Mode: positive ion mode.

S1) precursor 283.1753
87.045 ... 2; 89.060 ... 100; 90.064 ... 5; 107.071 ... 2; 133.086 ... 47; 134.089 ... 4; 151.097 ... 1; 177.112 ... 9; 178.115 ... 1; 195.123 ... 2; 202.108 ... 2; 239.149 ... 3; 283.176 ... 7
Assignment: Level 2: Hexaethylene glycol | C12H26O7 | [M+H]+ | OCCOCCOCCOCCOCCOCCO. RT = 1.5 min.
Annotated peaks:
- 283.176 = precursor
- 239.149 = C10H23O6+ (loss of C2H4O)
- 195.123 = C8H19O5+ (piece *OCCOCCOCCOCCO)
- 177.112 = C8H17O4+ (piece *CCOCCOCCOCCO)
- 151.097 = C6H15O4+ (piece *OCCOCCOCCO)
- 89.060 = C4H9O2+ (piece *CCOCCO)
- 87.045 = C4H7O2+ (loss of C8H20O5)

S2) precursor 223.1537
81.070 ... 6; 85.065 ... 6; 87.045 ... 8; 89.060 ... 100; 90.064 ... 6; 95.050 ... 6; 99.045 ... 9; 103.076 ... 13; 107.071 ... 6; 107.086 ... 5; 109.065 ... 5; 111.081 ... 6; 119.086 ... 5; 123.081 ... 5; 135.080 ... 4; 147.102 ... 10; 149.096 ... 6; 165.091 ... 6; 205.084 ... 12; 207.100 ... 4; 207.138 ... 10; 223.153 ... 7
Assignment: C10H23O5+; most likely C10H22O5 as [M+H]+. No structure assigned. Confidence 0.98. RT = 1.8 min.
Annotated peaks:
- 223.153 = precursor
- 147.102 = C7H15O3+ (loss of C3H8O2)
- 123.081 = C8H11O+ (loss of C2H12O4)
- 119.086 = C9H11+ (loss of CH12O5)
- 111.081 = C7H11O+ (loss of C3H12O4)
- 109.065 = C7H9O+ (loss of C3H14O4)
- 107.086 = C8H11+ (loss of C2H12O5)
- 107.071 = C4H11O3+ (loss of C6H12O2)
- 103.076 = C5H11O2+ (loss of C5H12O3)
- 99.045 = C5H7O2+ (loss of C5H16O3)
- 95.050 = C6H7O+ (loss of C4H16O4)
- 89.060 = C4H9O2+ (loss of C6H14O3)
- 87.045 = C4H7O2+ (loss of C6H16O3)
- 85.065 = C5H9O+ (loss of C5H14O4)
- 81.070 = C6H9+ (loss of C4H14O5)
Possible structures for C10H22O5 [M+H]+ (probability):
- 0.09 CC(O)COC(C)COCCOCCO (in silico)
- 0.03 Tetraglyme, COCCOCCOCCOCCOC
- 0.88 other

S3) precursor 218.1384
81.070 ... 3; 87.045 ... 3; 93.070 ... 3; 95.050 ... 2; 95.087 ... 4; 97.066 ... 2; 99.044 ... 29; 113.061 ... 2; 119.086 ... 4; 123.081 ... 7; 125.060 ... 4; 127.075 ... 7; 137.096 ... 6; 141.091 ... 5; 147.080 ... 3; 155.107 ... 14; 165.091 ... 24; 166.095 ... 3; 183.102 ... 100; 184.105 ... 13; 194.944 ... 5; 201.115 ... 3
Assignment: C10H20NO4+; most likely C10H16O4 as [M+NH4]+. No structure assigned. Confidence 0.99. RT = 1.6 min.
Annotated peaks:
- 183.102 = C10H15O3+ (loss of H2O + NH3)
- 165.091 = C10H13O2+ (loss of 2 H2O + NH3)
- 155.107 = C9H15O2+ (loss of CH5NO2)
- 141.091 = C8H13O2+ (loss of C2H7NO2)
- 137.096 = C9H13O+ (loss of CH7NO3)
- 127.075 = C7H11O2+ (loss of C3H9NO2)
- 123.081 = C8H11O+ (loss of C2H9NO3)
- 99.044 = C5H7O2+ (loss of C5H13NO2)
Possible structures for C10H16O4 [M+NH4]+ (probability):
- 0.18 6,9-dioxo-decanoic acid, CC(=O)CCC(=O)CCCCC(=O)O
- 0.82 other

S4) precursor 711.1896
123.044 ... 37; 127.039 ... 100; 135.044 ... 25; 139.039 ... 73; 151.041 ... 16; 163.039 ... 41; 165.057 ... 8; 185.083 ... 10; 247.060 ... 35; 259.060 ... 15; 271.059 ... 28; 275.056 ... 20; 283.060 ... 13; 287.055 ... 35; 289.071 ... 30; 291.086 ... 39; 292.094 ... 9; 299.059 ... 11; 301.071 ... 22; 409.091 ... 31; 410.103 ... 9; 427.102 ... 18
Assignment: C35H35O16+; most likely C35H34O16 as [M+H]+. No structure assigned. Confidence 0.98. RT = 1.8 min.
Annotated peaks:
- 427.102 = C22H19O9+
- 409.091 = C22H17O8+
- 301.071 = C16H13O6+
- 291.086 = C15H15O6+
- 289.071 = C15H13O6+
- 287.055 = C15H11O6+
- 283.060 = C16H11O5+
- 275.056 = C14H11O6+
- 271.059 = C15H11O5+
- 259.060 = C14H11O5+
- 247.060 = C13H11O5+
- 163.039 = C9H7O3+
- 139.039 = C7H7O3+
- 135.044 = C8H7O2+
- 127.039 = C6H7O3+
- 123.044 = C7H7O2+
Possible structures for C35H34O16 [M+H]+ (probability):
- 0.16 Oc1cc(O)c2c(c1)OC(c1ccc(O)c(O)c1)C(OC1OCC(O)C(O)C1O)C2c1c(O)cc(O)c2c1OC(c1ccc(O)c(O)c1)C(O)C2 (in silico)
- 0.06 Oc1cc(O)c2c(c1)OC(c1ccc(O)c(O)c1)C(O)C2c1c(OC2OCC(O)C(O)C2O)cc(O)c2c1OC(c1ccc(O)c(O)c1)C(O)C2
- 0.78 other

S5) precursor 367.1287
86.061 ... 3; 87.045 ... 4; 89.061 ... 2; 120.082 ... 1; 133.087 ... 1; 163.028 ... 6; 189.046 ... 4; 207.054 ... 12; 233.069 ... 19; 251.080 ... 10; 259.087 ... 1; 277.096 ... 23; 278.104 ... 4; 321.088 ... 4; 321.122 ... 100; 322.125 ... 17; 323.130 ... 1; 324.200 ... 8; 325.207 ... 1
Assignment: No annotation. RT = 1.6 min

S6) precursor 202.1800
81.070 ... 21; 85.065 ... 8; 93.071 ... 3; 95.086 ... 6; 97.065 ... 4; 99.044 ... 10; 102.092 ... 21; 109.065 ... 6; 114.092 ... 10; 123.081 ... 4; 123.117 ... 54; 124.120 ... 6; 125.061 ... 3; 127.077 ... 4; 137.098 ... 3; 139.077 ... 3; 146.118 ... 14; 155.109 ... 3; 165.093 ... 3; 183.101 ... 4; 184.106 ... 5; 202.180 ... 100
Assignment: Composition C11H24NO2+; not identified further. Confidence 1.00. RT = 1.6 min.
Annotated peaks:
- 202.180 = precursor
- 123.117 = C9H15+ (loss of C2H9NO2)
- 109.065 = C7H9O+ (loss of C4H15NO)
- 99.044 = C5H7O2+ (loss of C6H17N)
- 97.065 = C6H9O+ (loss of C5H15NO)
- 95.086 = C7H11+ (loss of C4H13NO2)
- 85.065 = C5H9O+ (loss of C6H15NO)
- 81.070 = C6H9+ (loss of C5H15NO2)

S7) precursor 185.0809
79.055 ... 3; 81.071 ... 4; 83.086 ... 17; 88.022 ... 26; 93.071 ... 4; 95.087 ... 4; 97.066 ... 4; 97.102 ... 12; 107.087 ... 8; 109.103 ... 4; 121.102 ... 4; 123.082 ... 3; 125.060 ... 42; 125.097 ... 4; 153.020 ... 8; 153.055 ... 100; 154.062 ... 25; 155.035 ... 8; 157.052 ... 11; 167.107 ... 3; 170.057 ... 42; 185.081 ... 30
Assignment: C9H13O4+; most likely C9H12O4 as [M+H]+. No structure assigned. Class: Phenols. Confidence 0.99. RT = 0.1 min.
Annotated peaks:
- 185.081 = precursor
- 170.057 = C8H10O4+•
- 154.062 = C8H10O3+•
- 153.055 = C8H9O3+ (loss of CH4O)
- 125.060 = C7H9O2+ (loss of C2H4O2)
- 83.086 = C6H11+ (loss of C3H2O4)

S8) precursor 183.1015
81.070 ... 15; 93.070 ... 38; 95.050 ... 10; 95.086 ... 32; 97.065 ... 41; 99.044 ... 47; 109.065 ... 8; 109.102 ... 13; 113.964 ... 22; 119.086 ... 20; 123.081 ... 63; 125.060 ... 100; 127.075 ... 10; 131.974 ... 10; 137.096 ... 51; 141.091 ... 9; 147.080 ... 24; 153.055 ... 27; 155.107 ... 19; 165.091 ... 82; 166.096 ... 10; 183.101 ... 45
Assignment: Composition C10H15O3+; not identified further. Confidence 1.00. RT = 1.6 min.
Annotated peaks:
- 183.101 = precursor
- 165.091 = C10H13O2+ (loss of H2O)
- 155.107 = C9H15O2+ (loss of CO)
- 153.055 = C8H9O3+ (loss of C2H6)
- 147.080 = C10H11O+ (loss of 2 H2O)
- 141.091 = C8H13O2+ (loss of C2H2O)
- 137.096 = C9H13O+ (loss of CH2O2)
- 127.075 = C7H11O2+ (loss of C3H4O)
- 125.060 = C7H9O2+ (loss of C3H6O)
- 123.081 = C8H11O+ (loss of C2H4O2)
- 119.086 = C9H11+ (loss of CH2O2 + H2O)
- 109.102 = C8H13+ (loss of C2H2O3)
- 109.065 = C7H9O+ (loss of C3H6O2)
- 99.044 = C5H7O2+ (loss of C5H8O)
- 97.065 = C6H9O+ (loss of C4H6O2)
- 95.086 = C7H11+ (loss of C3H4O3)
- 95.050 = C6H7O+ (loss of C4H8O2)
- 93.070 = C7H9+ (loss of C3H6O3)
- 81.070 = C6H9+ (loss of C4H6O3)

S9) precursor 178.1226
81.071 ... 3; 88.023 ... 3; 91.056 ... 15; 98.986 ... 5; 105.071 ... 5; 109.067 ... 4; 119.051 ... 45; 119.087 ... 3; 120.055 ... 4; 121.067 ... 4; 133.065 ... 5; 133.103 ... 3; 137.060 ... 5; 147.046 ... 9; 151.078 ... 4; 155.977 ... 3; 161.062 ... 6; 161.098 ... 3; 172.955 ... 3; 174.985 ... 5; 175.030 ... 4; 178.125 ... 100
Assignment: Unknown. RT = 1.2 min

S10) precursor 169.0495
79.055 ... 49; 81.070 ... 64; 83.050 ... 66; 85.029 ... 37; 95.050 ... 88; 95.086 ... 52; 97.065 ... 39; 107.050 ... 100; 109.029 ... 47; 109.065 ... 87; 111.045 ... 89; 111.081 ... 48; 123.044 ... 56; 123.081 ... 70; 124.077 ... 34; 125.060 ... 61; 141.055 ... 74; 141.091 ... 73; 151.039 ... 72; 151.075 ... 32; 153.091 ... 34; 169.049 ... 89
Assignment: Composition C8H9O4+; not identified further. Confidence 1.00. RT = 0.7 min.
Annotated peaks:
- 169.049 = precursor
- 151.039 = C8H7O3+ (loss of H2O)
- 141.055 = C7H9O3+ (loss of CO)
- 125.060 = C7H9O2+ (loss of CO2)
- 123.044 = C7H7O2+ (loss of CH2O2)
- 111.045 = C6H7O2+ (loss of C2H2O2)
- 109.029 = C6H5O2+ (loss of C2H4O2)
- 107.050 = C7H7O+ (loss of CH2O3)
- 97.065 = C6H9O+ (loss of C2O3)
- 95.050 = C6H7O+ (loss of C2H2O3)
- 85.029 = C4H5O2+ (loss of C4H4O2)
- 83.050 = C5H7O+ (loss of C3H2O3)
- 81.070 = C6H9+ (loss of C2O4)
- 79.055 = C6H7+ (loss of C2H2O4)

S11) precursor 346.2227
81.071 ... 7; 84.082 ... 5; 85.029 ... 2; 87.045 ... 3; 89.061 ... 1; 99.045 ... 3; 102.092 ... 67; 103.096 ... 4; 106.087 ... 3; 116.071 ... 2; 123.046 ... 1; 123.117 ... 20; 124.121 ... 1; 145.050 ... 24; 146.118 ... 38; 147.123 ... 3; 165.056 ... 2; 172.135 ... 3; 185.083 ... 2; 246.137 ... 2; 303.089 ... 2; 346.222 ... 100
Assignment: C17H32NO6+; most likely C17H31NO6 as [M+H]+. No structure assigned. Confidence 0.94. RT = 1.5 min.
Annotated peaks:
- 346.222 = precursor
- 146.118 = C7H16NO2+
- 145.050 = C6H9O4+
- 123.117 = C9H15+
- 102.092 = C5H12NO+
- 99.045 = C5H7O2+
- 81.071 = C6H9+
Possible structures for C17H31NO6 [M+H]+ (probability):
- 0.15 CC1(C)CC(O)CC(C)(C)N1CCOCCOC(=O)CCC(=O)O (in silico)
- 0.85 other

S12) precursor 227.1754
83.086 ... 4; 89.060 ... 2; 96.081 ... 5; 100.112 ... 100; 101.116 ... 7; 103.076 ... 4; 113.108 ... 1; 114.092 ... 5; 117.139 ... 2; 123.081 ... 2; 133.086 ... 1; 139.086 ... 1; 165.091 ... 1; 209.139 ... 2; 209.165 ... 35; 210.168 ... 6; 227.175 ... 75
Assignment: Composition C12H23N2O2+; not identified further. Confidence 1.00. RT = 1.4 min.
Annotated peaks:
- 227.175 = precursor
- 209.165 = C12H21N2O+ (loss of H2O)
- 114.092 = C6H12NO+ (loss of C6H11NO)
- 103.076 = C5H11O2+ (loss of C7H12N2)
- 100.112 = C6H14N+ (loss of C6H9NO2)
- 96.081 = C6H10N+ (loss of C6H13NO2)

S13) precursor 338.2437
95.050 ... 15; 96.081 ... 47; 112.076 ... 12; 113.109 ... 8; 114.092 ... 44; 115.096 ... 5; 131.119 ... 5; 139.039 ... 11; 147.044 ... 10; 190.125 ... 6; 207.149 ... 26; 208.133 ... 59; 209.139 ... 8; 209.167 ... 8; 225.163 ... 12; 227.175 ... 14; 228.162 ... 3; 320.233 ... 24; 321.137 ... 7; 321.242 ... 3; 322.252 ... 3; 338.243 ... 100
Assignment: Composition C18H32N3O3+; not identified further. Confidence 1.00. RT = 1.6 min.
Annotated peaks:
- 338.243 = precursor
- 320.233 = C18H30N3O2+ (loss of H2O)
- 227.175 = C12H23N2O2+ (loss of C6H9NO)
- 225.163 = C17H21+ (loss of CH11N3O3)
- 208.133 = C12H18NO2+ (loss of C6H14N2O)
- 207.149 = C12H19N2O+ (loss of C6H13NO2)
- 147.044 = C9H7O2+ (loss of C9H25N3O)
- 139.039 = C7H7O3+ (loss of C11H25N3)
- 114.092 = C6H12NO+
- 112.076 = C6H10NO+
- 96.081 = C6H10N+
- 95.050 = C6H7O+

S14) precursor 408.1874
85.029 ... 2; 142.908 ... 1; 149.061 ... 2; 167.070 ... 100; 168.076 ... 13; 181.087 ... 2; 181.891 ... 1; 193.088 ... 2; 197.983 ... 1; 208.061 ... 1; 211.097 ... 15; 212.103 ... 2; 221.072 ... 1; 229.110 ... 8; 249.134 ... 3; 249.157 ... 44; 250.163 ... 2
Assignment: Composition C17H30NO10+; not identified further. Confidence 1.00. RT = 0.9 min.
Annotated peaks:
- 211.097 = C11H15O4+ (loss of C6H15NO6)
- 167.070 = C9H11O3+

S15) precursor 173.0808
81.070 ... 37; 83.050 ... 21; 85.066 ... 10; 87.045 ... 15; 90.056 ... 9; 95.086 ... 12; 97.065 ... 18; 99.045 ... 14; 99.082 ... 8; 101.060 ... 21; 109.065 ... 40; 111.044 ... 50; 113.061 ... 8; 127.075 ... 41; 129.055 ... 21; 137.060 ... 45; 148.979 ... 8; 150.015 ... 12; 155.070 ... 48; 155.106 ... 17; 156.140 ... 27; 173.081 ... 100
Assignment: Composition C8H13O4+; not identified further. Confidence 0.97. RT = 1.4 min.
Annotated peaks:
- 173.081 = precursor
- 155.070 = C8H11O3+ (loss of H2O)
- 137.060 = C8H9O2+ (loss of 2 H2O)
- 129.055 = C6H9O3+ (loss of C2H4O)
- 127.075 = C7H11O2+ (loss of CH2O2)
- 111.044 = C6H7O2+ (loss of C2H6O2)
- 109.065 = C7H9O+ (loss of CH2O2 + H2O)
- 101.060 = C5H9O2+ (loss of C3H4O2)
- 99.045 = C5H7O2+ (loss of C3H6O2)
- 97.065 = C6H9O+ (loss of C2H4O3)
- 95.086 = C7H11+ (loss of CH2O4)
- 87.045 = C4H7O2+ (loss of C4H6O2)
- 83.050 = C5H7O+ (loss of C3H6O3)
- 81.070 = C6H9+ (loss of C2H4O4)

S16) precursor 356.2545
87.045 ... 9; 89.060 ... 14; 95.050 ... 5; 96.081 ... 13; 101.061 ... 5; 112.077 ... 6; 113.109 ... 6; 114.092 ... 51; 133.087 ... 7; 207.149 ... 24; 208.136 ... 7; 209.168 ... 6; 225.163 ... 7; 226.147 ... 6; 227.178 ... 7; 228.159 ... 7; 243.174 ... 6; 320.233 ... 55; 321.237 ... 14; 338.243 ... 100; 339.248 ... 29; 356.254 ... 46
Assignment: C18H34N3O4+; most likely C18H33N3O4 as [M+H]+. No structure assigned. Confidence 0.82. RT = 1.6 min.
Annotated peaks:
- 356.254 = precursor
- 338.243 = C18H32N3O3+ (loss of H2O)
- 320.233 = C18H30N3O2+ (loss of 2 H2O)
- 243.174 = C17H23O+ (loss of CH11N3O3)
- 228.159 = C12H22NO3+ (loss of C6H12N2O)
- 225.163 = C17H21+ (loss of CH13N3O4)
- 207.149 = C12H19N2O+ (loss of C6H15NO3)
- 114.092 = C6H12NO+
- 96.081 = C6H10N+
- 87.045 = C4H7O2+

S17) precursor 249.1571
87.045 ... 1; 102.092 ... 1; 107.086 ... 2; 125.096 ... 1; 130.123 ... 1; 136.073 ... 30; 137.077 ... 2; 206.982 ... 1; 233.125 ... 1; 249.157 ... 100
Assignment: Composition C12H22N2NaO2+; not identified further. Confidence 0.99. RT = 1.0 min.
Annotated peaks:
- 249.157 = precursor
- 136.073 = C6H11NNaO+ (loss of C6H11NO)
- 107.086 = C8H11+ (loss of C4H11N2NaO2)

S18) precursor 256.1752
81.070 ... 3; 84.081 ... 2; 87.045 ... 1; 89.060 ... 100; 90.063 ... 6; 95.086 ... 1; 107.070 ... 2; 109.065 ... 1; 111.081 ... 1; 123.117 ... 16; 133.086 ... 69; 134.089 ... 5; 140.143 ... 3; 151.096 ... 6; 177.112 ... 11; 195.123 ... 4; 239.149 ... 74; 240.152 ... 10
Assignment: [M+NH4]+ of C10H22O6: pentaethylene glycol, OCCOCCOCCOCCOCCO. Confidence 0.90. RT = 1.0 min.
Annotated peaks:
- 239.149 = C10H23O6+ (loss of NH3)
- 177.112 = C8H17O4+ (piece *CCOCCOCCOCCO)
- 151.096 = C6H15O4+ (piece *OCCOCCOCCO)
- 123.117 = C9H15+ (loss of CH11NO6)
- 89.060 = C4H9O2+ (piece *CCOCCO)
Possible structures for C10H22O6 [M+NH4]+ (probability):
- 0.90 pentaethylene glycol, OCCOCCOCCOCCOCCO
- 0.10 other

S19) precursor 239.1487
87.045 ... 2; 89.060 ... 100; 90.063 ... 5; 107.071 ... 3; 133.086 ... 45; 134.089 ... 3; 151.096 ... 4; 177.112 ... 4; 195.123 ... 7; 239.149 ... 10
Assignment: Composition C10H23O6+; not identified further. Possibly formed in the source. Confidence 1.00. RT = 0.8 min.
Annotated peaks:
- 239.149 = precursor
- 195.123 = C8H19O5+ (loss of C2H4O)
- 177.112 = C8H17O4+ (loss of C2H6O2)
- 89.060 = C4H9O2+ (loss of C6H14O4)

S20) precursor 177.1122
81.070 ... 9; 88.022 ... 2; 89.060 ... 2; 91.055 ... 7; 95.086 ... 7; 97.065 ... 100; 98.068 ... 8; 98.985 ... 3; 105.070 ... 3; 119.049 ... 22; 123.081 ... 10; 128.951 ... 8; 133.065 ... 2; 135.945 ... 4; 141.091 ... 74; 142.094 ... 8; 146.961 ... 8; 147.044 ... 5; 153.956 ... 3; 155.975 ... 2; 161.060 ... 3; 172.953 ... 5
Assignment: C8H17O4+; most likely C8H16O4 as [M+H]+. No structure assigned. Confidence 0.97. RT = 0.8 min.
Annotated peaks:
- 141.091 = C8H13O2+ (loss of 2 H2O)
- 123.081 = C8H11O+ (loss of 3 H2O)
- 97.065 = C6H9O+ (loss of C2H8O3)
- 95.086 = C7H11+ (loss of CH6O4)
- 91.055 = C7H7+ (loss of CH10O4)
- 81.070 = C6H9+ (loss of C2H8O4)
Possible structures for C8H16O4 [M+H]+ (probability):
- 0.18 CC(O)C1(O)CCC(O)OC1C (in silico)
- 0.04 2,3-Dihydropyrenophorolic acid, CC(O)CCC(O)CCC(=O)O
- 0.78 other

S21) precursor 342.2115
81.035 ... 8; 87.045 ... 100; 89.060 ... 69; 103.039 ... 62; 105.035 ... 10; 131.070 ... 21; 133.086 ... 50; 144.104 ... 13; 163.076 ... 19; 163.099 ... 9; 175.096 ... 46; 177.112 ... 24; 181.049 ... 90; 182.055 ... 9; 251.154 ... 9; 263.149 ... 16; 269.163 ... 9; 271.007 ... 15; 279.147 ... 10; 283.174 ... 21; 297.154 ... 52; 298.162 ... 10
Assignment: C14H32NO8+; most likely C14H28O8 as [M+NH4]+. No structure assigned. Confidence 0.96. RT = 1.5 min.
Annotated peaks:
- 297.154 = C12H25O8+ (loss of C2H7N)
- 283.174 = C12H27O7+ (loss of C2H5NO)
- 263.149 = C12H23O6+ (loss of C2H9NO2)
- 181.049 = C9H9O4+ (loss of C5H23NO4)
- 177.112 = C8H17O4+ (loss of C6H15NO4)
- 175.096 = C8H15O4+ (loss of C6H17NO4)
- 163.076 = C10H11O2+ (loss of C4H21NO6)
- 131.070 = C6H11O3+
- 103.039 = C4H7O3+
- 89.060 = C4H9O2+
- 87.045 = C4H7O2+

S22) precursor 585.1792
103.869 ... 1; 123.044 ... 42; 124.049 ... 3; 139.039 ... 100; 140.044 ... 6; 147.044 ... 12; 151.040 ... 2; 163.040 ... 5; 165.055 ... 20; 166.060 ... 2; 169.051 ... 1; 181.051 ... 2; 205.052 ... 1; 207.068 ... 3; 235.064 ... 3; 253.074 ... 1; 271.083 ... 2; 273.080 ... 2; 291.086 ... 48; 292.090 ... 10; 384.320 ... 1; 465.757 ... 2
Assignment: Composition C26H33O15+; not identified further. Confidence 1.00. RT = 1.5 min.
Annotated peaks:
- 291.086 = C15H15O6+
- 165.055 = C9H9O3+
- 147.044 = C9H7O2+
- 139.039 = C7H7O3+
- 123.044 = C7H7O2+

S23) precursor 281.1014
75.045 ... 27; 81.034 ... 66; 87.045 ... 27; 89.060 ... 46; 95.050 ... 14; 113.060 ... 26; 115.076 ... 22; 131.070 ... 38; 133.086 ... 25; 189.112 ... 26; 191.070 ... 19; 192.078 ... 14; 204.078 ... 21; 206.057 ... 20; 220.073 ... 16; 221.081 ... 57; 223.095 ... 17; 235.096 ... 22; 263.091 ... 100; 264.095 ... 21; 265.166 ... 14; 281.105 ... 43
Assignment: Composition C14H17O6+; not identified further. Confidence 0.99. RT = 1.8 min.
Annotated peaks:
- 281.105 = precursor
- 263.091 = C14H15O5+ (loss of H2O)
- 235.096 = C13H15O4+ (loss of CH2O2)
- 221.081 = C12H13O4+ (loss of C2H4O2)
- 220.073 = C12H12O4+•
- 206.057 = C11H10O4+•
- 204.078 = C12H12O3+•
- 192.078 = C11H12O3+•
- 191.070 = C11H11O3+ (loss of C3H6O3)
- 131.070 = C6H11O3+ (loss of C8H6O3)
- 115.076 = C6H11O2+ (loss of C8H6O4)
- 113.060 = C6H9O2+ (loss of C8H8O4)
- 95.050 = C6H7O+ (loss of C8H10O5)
- 89.060 = C4H9O2+ (loss of C10H8O4)
- 87.045 = C4H7O2+ (loss of C10H10O4)
- 81.034 = C5H5O+
- 75.045 = C3H7O2+

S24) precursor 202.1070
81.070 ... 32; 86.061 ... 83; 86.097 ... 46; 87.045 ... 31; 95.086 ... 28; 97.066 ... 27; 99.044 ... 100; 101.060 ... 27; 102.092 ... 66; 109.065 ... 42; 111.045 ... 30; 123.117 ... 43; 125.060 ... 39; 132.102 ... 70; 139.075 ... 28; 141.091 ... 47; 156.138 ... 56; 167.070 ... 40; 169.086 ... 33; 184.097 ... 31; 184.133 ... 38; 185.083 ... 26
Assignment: Composition C9H16NO4+; not identified further. Confidence 1.00. RT = 0.7 min.
Annotated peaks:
- 184.097 = C9H14NO3+ (loss of H2O)
- 167.070 = C9H11O3+ (loss of H2O + NH3)
- 141.091 = C8H13O2+ (loss of CH3NO2)
- 139.075 = C8H11O2+ (loss of CH5NO2)
- 132.102 = C6H14NO2+ (loss of C3H2O2)
- 125.060 = C7H9O2+ (loss of C2H7NO2)
- 111.045 = C6H7O2+ (loss of C3H9NO2)
- 109.065 = C7H9O+ (loss of C2H7NO3)
- 102.092 = C5H12NO+ (loss of C4H4O3)
- 101.060 = C5H9O2+ (loss of C4H7NO2)
- 99.044 = C5H7O2+ (loss of C4H9NO2)
- 97.066 = C6H9O+ (loss of C3H7NO3)
- 95.086 = C7H11+ (loss of C2H5NO4)
- 87.045 = C4H7O2+ (loss of C5H9NO2)
- 86.097 = C5H12N+ (loss of C4H4O4)
- 86.061 = C4H8NO+ (loss of C5H8O3)
- 81.070 = C6H9+ (loss of C3H7NO4)

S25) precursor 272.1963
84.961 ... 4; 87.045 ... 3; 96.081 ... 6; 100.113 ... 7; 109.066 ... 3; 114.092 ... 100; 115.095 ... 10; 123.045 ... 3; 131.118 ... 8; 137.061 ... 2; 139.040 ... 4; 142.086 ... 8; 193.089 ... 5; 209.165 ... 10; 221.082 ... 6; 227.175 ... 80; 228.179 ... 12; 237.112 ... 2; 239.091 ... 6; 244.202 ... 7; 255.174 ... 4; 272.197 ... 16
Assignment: Composition C13H26N3O3+; not identified further. Confidence 0.95. RT = 1.4 min.
Annotated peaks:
- 272.197 = precursor
- 244.202 = C12H26N3O2+ (loss of CO)
- 227.175 = C12H23N2O2+ (loss of CH3NO)
- 209.165 = C12H21N2O+ (loss of CH5NO2)
- 142.086 = C7H12NO2+ (loss of C6H14N2O)
- 131.118 = C6H15N2O+ (loss of C7H11NO2)
- 114.092 = C6H12NO+ (loss of C7H14N2O2)
- 100.113 = C6H14N+ (loss of C7H12N2O3)
- 96.081 = C6H10N+ (loss of C7H16N2O3)
Possible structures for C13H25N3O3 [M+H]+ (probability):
- 0.10 NC(=O)CCCCCNC(=O)CCCCCNC=O (in silico)
- 0.90 other

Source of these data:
Source given for the study: environmental samples
MS platform: Q Exactive
Preparation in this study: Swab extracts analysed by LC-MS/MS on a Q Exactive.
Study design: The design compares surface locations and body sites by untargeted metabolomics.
Run details: area: Driver; material: car surface swab
Data set: MS Human habitat Group 3
Tags: Human Habitats, Environmental Chemistry, GNPS, MS 2016
